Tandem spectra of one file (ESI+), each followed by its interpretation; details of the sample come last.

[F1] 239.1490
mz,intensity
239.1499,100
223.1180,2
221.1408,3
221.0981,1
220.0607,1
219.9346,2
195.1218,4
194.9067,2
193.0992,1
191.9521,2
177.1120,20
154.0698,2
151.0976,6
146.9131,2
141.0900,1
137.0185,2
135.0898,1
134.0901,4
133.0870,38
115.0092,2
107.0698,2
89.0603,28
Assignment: Best structure, with high confidence: pentaethylene glycol, OCCOCCOCCOCCOCCO (C10H22O6, [M+H]+). Class: Organooxygen compounds. It comes off at 1.5 min.
Assigned peaks: 89.0603 = C4H9O2+ from *CCOCCO; 107.0698 = C4H11O3+ from *OCCOCCO; 133.0870 = C6H13O3+ from *CCOCCOCCO; 151.0976 = C6H15O4+ from *OCCOCCOCCO; 177.1120 = C8H17O4+ from *CCOCCOCCOCCO; 195.1218 = C8H19O5+ (C2H4O lost); 221.1408 = C10H21O5+ (H2O lost); 223.1180 = C9H19O6+ (CH4 lost); 239.1499 = precursor
Possible structures for C10H22O6 [M+H]+ (probability): 0.91 pentaethylene glycol, OCCOCCOCCOCCOCCO; 0.09 not listed

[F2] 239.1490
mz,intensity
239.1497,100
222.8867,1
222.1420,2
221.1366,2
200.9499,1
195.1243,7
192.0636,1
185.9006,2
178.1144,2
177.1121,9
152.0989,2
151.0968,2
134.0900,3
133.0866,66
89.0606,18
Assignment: Best structure, with high confidence: pentaethylene glycol, OCCOCCOCCOCCOCCO (C10H22O6, [M+H]+). It comes off at 1.7 min.
Assigned peaks: 89.0606 = C4H9O2+ from *CCOCCO; 133.0866 = C6H13O3+ from *CCOCCOCCO; 177.1121 = C8H17O4+ from *CCOCCOCCOCCO; 195.1243 = C8H19O5+ (C2H4O lost); 239.1497 = precursor
Possible structures for C10H22O6 [M+H]+ (probability): 0.90 pentaethylene glycol, OCCOCCOCCOCCOCCO; 0.10 not listed

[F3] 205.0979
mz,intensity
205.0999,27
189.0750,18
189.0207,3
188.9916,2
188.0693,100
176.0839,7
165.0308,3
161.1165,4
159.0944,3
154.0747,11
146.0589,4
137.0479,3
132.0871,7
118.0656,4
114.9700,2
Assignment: C11H13N2O2+; most likely C11H12N2O2 as [M+H]+. No structure assigned. It comes off at 1.1 min.
Assigned peaks: 146.0589 = C9H8NO+ (C2H5NO lost); 188.0693 = C11H10NO2+ (NH3 lost)

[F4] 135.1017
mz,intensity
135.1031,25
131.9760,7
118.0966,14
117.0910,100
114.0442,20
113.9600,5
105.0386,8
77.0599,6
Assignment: C6H15O3+; most likely C6H14O3 as [M+H]+. No structure assigned. Class: Organooxygen compounds. It comes off at 0.9 min.
Assigned peaks: 77.0599 = C3H9O2+ (C3H6O lost); 117.0910 = C6H13O2+ (H2O lost); 135.1031 = precursor

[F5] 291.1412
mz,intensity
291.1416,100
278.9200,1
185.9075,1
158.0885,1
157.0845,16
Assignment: C11H24NaO7+; most likely C11H24O7 as [M+Na]+. No structure assigned. This ion alone may not settle the call. It comes off at 1.4 min.

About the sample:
Species: Homo sapiens
MS platform: maXis
Method: C18 reverse phase, ESI positive, maXis
Extract: ethanol-water 1:1
Clinical group: healthy
Material: facial skin swab
Data set: Shiseido skin samples
